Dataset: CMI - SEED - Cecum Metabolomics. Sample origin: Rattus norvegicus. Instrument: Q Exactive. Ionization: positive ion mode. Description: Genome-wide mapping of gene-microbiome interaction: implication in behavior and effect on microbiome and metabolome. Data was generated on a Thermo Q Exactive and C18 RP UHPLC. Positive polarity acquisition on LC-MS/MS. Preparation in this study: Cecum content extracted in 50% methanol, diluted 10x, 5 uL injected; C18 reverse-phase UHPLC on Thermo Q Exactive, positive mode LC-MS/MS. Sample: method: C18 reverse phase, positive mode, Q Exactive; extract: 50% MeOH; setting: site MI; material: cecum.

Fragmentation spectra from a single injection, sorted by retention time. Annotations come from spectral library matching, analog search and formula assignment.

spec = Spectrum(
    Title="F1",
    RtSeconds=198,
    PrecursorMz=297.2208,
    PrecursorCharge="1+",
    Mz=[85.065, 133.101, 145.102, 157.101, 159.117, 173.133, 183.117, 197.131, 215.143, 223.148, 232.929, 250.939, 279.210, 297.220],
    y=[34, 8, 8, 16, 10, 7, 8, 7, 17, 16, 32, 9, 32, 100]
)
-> Composition C21H29O+; not identified further. Likely class: Steroids and steroid derivatives. (p = 0.96).
Possible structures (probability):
7-Dehydropregnenolone, CC(=O)C1CCC2C3=CC=C4CC(O)CCC4(C)C3CCC12C as [M+H-H2O]+, p=0.26
CC(=O)C1CCC2C3=CC=C4C=CCCC4(C)C3CCC12C as [M+H]+, p=0.18
not listed, p=0.56

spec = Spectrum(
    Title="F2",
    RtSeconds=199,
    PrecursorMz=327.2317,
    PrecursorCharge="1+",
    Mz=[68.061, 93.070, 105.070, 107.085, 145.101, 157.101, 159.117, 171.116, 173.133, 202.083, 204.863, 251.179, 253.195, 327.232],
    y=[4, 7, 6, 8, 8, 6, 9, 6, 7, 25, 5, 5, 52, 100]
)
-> Fragments: 253.195 C19H25+, 159.117 C12H15+, 145.101 C11H13+. Composition C22H31O2+; not identified further. (p = 1.00)

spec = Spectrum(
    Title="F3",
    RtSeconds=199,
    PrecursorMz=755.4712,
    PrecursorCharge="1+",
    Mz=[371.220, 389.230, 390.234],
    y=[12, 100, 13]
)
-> Composition C42H68NaO10+; not identified further. Likely class: Fatty Acyls. (p = 0.95)

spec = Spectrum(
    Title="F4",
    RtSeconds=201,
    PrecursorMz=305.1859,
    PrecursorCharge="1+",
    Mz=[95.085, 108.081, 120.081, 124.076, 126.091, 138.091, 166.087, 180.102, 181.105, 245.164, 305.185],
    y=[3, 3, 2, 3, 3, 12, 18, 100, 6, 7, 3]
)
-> Main product ions: 180.102 C10H14NO2+, 166.087 C9H12NO2+, 138.091 C8H12NO+. Composition C17H25N2O3+; not identified further. (p = 0.98)

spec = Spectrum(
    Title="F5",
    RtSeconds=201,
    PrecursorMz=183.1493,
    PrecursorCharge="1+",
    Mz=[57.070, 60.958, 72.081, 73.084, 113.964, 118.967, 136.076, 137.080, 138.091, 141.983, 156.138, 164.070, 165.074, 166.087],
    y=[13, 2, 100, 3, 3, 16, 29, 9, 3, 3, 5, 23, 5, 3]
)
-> Assigned ions: 156.138 C9H18NO+, 72.081 C4H10N+, 57.070 C4H9+. Composition C10H19N2O+; not identified further. (p = 0.98)

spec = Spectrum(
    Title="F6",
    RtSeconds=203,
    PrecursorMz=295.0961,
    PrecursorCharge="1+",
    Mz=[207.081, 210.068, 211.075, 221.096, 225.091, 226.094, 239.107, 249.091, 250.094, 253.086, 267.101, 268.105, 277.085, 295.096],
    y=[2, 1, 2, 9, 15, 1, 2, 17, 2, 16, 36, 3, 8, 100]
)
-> Peaks explained: 277.085 C18H13O3+, 267.101 C17H15O3+, 253.086 C16H13O3+, 249.091 C17H13O2+, 225.091 C15H13O2+, 221.096 C16H13O+. Composition C18H15O4+; not identified further. (p = 1.00)

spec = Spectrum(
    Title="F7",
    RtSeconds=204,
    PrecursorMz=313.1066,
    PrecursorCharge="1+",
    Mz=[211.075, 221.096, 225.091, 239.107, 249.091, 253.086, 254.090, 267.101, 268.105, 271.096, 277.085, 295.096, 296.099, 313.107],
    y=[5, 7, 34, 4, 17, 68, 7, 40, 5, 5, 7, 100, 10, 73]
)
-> Main product ions: 295.096 C18H15O4+, 267.101 C17H15O3+, 253.086 C16H13O3+. Ion C18H17O5+, likely [M+H]+ of C18H16O5; structure open. (p = 0.90)

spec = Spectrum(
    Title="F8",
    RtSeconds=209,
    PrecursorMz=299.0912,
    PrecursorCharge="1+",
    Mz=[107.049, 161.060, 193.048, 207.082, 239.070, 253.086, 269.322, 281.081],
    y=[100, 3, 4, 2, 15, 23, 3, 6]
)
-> Composition C17H15O5+; not identified further. (p = 1.00)

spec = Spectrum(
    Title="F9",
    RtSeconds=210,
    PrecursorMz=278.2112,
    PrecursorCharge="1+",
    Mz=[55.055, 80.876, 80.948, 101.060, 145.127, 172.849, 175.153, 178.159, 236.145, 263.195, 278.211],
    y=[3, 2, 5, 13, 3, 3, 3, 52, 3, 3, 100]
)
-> Assigned ions: 178.159 C12H20N+, 101.060 C5H9O2+, 55.055 C4H7+. Composition C17H28NO2+; not identified further. (p = 1.00)

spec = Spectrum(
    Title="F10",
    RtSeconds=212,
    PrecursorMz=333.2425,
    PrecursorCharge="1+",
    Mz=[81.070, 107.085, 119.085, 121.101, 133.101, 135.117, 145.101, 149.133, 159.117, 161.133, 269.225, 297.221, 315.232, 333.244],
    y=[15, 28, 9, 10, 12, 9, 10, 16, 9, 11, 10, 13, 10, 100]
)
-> Peaks explained: 297.221 C21H29O+, 161.133 C12H17+, 149.133 C11H17+, 133.101 C10H13+, 107.085 C8H11+, 81.070 C6H9+. Ion C21H33O3+, likely [M+H]+ of C21H32O3; structure open. (p = 0.88).
Possible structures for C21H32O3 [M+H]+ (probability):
5beta-dihydrodeoxycorticosterone, CC12CCC(=O)CC1CCC1C2CCC2(C)C(C(=O)CO)CCC12, p=0.30
Alfaxalone, CC(=O)C1CCC2C3CCC4CC(O)CCC4(C)C3C(=O)CC12C, p=0.14
oxymetholone, CC12CC(=CO)C(=O)CC1CCC1C2CCC2(C)C1CCC2(C)O, p=0.07
CC1OC(=O)C23CCC4C(CCC5CC(O)CCC54C)C2CCC13, p=0.07
CC12CCC3C(CCC4CC(O)CCC43C)C1CCC2=CC(=O)O (in silico), p=0.04
not listed, p=0.38

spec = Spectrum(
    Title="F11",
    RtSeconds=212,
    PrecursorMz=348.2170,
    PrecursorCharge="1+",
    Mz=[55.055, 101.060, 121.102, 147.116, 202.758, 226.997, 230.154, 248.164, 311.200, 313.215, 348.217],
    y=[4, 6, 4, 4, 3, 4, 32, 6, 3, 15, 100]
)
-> Main product ions: 248.164 C15H22NO2+, 230.154 C15H20NO+, 101.060 C5H9O2+. Composition C20H30NO4+; not identified further. (p = 0.97)

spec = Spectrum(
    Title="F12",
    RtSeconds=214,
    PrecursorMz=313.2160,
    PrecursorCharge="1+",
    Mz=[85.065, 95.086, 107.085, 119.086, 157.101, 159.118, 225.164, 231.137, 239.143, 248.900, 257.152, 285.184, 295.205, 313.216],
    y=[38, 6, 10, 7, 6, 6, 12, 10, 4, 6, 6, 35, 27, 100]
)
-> Assigned ions: 295.205 C21H27O+, 285.184 C19H25O2+, 225.164 C17H21+, 119.086 C9H11+, 107.085 C8H11+, 85.065 C5H9O+. Composition C21H29O2+; not identified further. (p = 1.00)

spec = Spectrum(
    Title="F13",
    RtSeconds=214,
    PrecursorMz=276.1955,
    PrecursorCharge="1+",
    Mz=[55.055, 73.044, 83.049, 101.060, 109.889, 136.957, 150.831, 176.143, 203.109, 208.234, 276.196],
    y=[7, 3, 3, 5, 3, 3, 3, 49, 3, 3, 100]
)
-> Peaks explained: 176.143 C12H18N+, 101.060 C5H9O2+, 55.055 C4H7+. Composition C17H26NO2+; not identified further. (p = 0.99)

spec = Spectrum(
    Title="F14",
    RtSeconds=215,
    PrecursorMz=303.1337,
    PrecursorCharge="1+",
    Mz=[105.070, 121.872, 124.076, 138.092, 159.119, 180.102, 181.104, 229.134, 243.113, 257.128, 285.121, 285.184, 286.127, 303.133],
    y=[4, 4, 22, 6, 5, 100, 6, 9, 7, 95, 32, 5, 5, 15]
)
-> Fragments: 257.128 C15H17N2O2+, 180.102 C10H14NO2+. Ion C16H19N2O4+, likely [M+H]+ of C16H18N2O4; structure open. (p = 0.92).
Possible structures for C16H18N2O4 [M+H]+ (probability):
C=CC1=C(C)C(=CC2=C(C)C(CCC(=O)O)C(=O)N2)NC1=O, p=0.17
not listed, p=0.83

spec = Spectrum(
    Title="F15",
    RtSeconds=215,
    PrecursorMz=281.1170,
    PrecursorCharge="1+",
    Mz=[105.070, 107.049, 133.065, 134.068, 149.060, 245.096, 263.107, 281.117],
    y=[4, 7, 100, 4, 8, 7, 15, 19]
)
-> Assigned ions: 263.107 C18H15O2+, 245.096 C18H13O+, 149.060 C9H9O2+, 133.065 C9H9O+. Composition C18H17O3+; not identified further. Likely class: Furanoid lignans. (p = 0.98)

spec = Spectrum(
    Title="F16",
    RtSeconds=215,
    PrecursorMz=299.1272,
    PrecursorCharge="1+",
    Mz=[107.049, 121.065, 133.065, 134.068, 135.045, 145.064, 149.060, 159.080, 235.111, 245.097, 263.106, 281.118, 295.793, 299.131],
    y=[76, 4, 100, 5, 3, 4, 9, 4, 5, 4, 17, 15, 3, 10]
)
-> Losses: H4O2 (two waters) to 263.106. Enterolactone, C18H18O4, [M+H]+, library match (level 2). SMILES O=C1OCC(Cc2cccc(O)c2)C1Cc1cccc(O)c1

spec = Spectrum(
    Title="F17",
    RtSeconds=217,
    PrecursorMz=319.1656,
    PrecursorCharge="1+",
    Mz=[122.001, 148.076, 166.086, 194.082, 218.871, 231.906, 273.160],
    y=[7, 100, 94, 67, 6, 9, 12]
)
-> Main product ions: 273.160 C16H21N2O2+, 194.082 C10H12NO3+, 166.086 C9H12NO2+, 148.076 C9H10NO+. Ion C17H23N2O4+, likely [M+H]+ of C17H22N2O4; structure open. (p = 0.95)

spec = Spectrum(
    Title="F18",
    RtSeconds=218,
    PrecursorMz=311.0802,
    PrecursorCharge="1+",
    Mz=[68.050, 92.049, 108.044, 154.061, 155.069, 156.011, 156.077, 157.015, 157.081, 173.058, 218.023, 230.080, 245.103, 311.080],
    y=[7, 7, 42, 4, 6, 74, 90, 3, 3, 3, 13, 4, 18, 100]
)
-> Fragments: 245.103 C12H13N4O2+, 218.023 C6H8N3O4S+, 156.077 C6H10N3O2+, 156.011 C6H6NO2S+, 108.044 C6H6NO+, 92.049 C6H6N+. Putatively Sulfadimethoxine (C12H14N4O4S, [M+H]+): COc1cc(NS(=O)(=O)c2ccc(N)cc2)nc(OC)n1 The isomer Sulfadoxine (COc1ncnc(NS(=O)(=O)c2ccc(N)cc2)c1OC) fits about as well.

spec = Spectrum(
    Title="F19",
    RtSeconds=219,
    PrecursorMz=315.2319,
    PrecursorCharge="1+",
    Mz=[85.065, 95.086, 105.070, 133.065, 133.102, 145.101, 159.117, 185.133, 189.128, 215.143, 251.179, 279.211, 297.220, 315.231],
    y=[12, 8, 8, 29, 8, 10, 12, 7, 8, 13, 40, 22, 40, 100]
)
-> Assigned ions: 279.211 C21H27+, 251.179 C19H23+, 133.065 C9H9O+. Composition C21H31O2+; not identified further. Likely class: Steroids and steroid derivatives. (p = 1.00).
Possible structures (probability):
7-Dehydropregnenolone, CC(=O)C1CCC2C3=CC=C4CC(O)CCC4(C)C3CCC12C as [M+H]+, p=0.23
Alfaxalone, CC(=O)C1CCC2C3CCC4CC(O)CCC4(C)C3C(=O)CC12C as [M+H-H2O]+, p=0.14
7alpha-hydroxypregnenolone, CC(=O)C1CCC2C3C(O)C=C4CC(O)CCC4(C)C3CCC12C as [M+H-H2O]+, p=0.03
not listed, p=0.60

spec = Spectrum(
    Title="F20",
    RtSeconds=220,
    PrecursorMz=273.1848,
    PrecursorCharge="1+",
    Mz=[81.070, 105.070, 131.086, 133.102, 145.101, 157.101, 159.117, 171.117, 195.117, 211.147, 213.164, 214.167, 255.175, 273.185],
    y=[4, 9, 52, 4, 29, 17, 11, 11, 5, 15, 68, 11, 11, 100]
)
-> Fragment formulas: 213.164 C16H21+, 211.147 C16H19+, 171.117 C13H15+, 157.101 C12H13+, 145.101 C11H13+, 131.086 C10H11+. Composition C18H25O2+; not identified further. (p = 1.00).
Possible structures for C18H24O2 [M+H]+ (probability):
CC1(CC(=O)O)CCCC2(C)c3ccccc3CCC12 (in silico), p=0.09
COC(=O)C1(C)CCCC2(C)c3ccccc3CCC12, p=0.04
Cc1ccc2c(c1)C1(C)CCCC(C)(C(=O)O)C1CC2, p=0.03
not listed, p=0.84

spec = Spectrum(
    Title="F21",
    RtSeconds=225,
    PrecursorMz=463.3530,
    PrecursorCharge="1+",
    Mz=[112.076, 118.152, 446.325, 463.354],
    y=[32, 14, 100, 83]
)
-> Assigned ions: 446.325 C27H44NO4+, 112.076 C6H10NO+. Composition C27H47N2O4+; not identified further. Likely class: Steroids and steroid derivatives. (p = 0.90)

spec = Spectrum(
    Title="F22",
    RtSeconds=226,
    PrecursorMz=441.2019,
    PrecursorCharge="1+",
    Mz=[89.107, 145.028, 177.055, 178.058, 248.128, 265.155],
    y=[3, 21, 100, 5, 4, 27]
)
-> Fragments: 265.155 C14H21N2O3+, 177.055 C10H9O3+. Neutral formula C24H28N2O6 ([M+H]+); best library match Diferuloyl putrescine, SMILES COc1cc(C=CC(=O)NCCCCNC(=O)C=Cc2ccc(O)c(OC)c2)ccc1O.

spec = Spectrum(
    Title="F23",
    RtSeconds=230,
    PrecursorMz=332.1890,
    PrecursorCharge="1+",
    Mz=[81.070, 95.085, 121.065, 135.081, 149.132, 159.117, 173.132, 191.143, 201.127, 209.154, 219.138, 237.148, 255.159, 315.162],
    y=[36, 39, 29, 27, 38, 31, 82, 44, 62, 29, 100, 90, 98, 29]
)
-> Peaks explained: 255.159 C14H23O4+, 237.148 C14H21O3+, 219.138 C14H19O2+, 173.132 C13H17+. Composition C16H30NO4S+; not identified further. (p = 0.90)

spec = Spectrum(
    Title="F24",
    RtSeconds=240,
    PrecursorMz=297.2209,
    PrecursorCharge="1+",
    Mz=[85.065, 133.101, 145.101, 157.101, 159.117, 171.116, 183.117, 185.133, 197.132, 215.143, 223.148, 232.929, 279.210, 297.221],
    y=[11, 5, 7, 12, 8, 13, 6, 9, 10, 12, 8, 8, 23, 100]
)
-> Peaks explained: 279.210 C21H27+, 171.116 C13H15+. Composition C21H29O+; not identified further. (p = 0.96)

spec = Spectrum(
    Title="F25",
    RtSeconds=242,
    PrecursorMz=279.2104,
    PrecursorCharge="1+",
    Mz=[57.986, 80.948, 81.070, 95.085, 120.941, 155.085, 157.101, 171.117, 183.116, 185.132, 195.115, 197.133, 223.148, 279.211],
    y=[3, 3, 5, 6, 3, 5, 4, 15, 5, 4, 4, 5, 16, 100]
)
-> Peaks explained: 223.148 C17H19+, 171.117 C13H15+. Best ion formula, uncertain: C21H27+. (p = 0.64)

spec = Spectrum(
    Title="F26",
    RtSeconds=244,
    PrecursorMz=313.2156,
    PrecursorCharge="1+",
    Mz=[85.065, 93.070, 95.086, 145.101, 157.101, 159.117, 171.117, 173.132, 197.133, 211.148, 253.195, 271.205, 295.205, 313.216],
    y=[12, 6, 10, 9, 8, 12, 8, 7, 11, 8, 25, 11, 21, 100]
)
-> Peaks explained: 295.205 C21H27O+, 271.205 C19H27O+, 253.195 C19H25+, 197.133 C15H17+, 159.117 C12H15+, 85.065 C5H9O+. Composition C21H29O2+; not identified further. (p = 1.00).
Possible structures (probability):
dydrogesterone, CC(=O)C1CCC2C3C=CC4=CC(=O)CCC4(C)C3CCC12C as [M+H]+, p=0.10
11alpha,12alpha-Epoxy-5beta-pregnane-3,20-dione, CC(=O)C1CCC2C3CCC4CC(=O)CCC4(C)C3C3OC3C12C as [M+H-H2O]+, p=0.07
CC(=O)C1CCC2C3=CCC4CC(=O)CCC4(C)C3CC(O)C12C as [M+H-H2O]+ (in silico), p=0.03
not listed, p=0.80

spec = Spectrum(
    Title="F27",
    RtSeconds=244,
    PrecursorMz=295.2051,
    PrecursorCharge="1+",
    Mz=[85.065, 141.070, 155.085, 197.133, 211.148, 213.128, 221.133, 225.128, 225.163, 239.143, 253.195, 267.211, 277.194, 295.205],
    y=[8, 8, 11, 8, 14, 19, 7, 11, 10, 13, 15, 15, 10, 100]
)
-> Peaks explained: 267.211 C20H27+, 213.128 C15H17O+. Composition C21H27O+; not identified further. (p = 0.92) May be an in-source fragment of F26.

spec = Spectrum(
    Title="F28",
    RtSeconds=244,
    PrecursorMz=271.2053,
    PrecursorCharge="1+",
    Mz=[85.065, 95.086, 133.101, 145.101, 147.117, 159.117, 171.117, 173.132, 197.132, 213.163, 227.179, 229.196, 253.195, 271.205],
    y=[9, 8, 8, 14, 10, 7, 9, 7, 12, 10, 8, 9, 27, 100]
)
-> Composition C19H27O+; not identified further. Likely class: Steroids and steroid derivatives. (p = 1.00)

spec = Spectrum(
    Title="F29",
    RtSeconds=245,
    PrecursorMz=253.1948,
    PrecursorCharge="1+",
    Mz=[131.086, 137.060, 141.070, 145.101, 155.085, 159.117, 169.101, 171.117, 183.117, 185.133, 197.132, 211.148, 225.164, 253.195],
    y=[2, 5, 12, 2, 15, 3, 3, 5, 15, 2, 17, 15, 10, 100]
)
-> Assigned ions: 211.148 C16H19+, 197.132 C15H17+, 183.117 C14H15+. Composition C19H25+; not identified further. (p = 1.00)

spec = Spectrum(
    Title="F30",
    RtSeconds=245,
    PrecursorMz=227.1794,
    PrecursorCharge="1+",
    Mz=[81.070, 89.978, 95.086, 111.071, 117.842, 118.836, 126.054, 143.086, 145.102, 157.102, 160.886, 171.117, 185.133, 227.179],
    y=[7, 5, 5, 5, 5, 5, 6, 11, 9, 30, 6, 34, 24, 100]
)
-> Fragment formulas: 185.133 C14H17+, 171.117 C13H15+, 157.102 C12H13+. Composition C17H23+; not identified further. (p = 1.00).
Possible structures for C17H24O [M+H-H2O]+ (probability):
1,1,4a,6-tetramethyl-3,4,9,9a-tetrahydro-2H-fluoren-9-ol, Cc1ccc2c(c1)C1(C)CCCC(C)(C)C1C2O, p=0.21
1,4a,7-trimethyl-2,3,4,9,10,10a-hexahydrophenanthren-1-ol, Cc1ccc2c(c1)CCC1C(C)(O)CCCC21C, p=0.04
1,4a,6-trimethyl-2,3,4,9,10,10a-hexahydrophenanthren-1-ol, Cc1ccc2c(c1)C1(C)CCCC(C)(O)C1CC2, p=0.04
Cc1ccc2c(c1)CCC(C)(O)CCC1(C)CC21, p=0.03
1,1,4a,9-tetramethyl-2,3,4,9a-tetrahydrofluoren-9-ol, CC1(C)CCCC2(C)c3ccccc3C(C)(O)C12, p=0.03
not listed, p=0.65
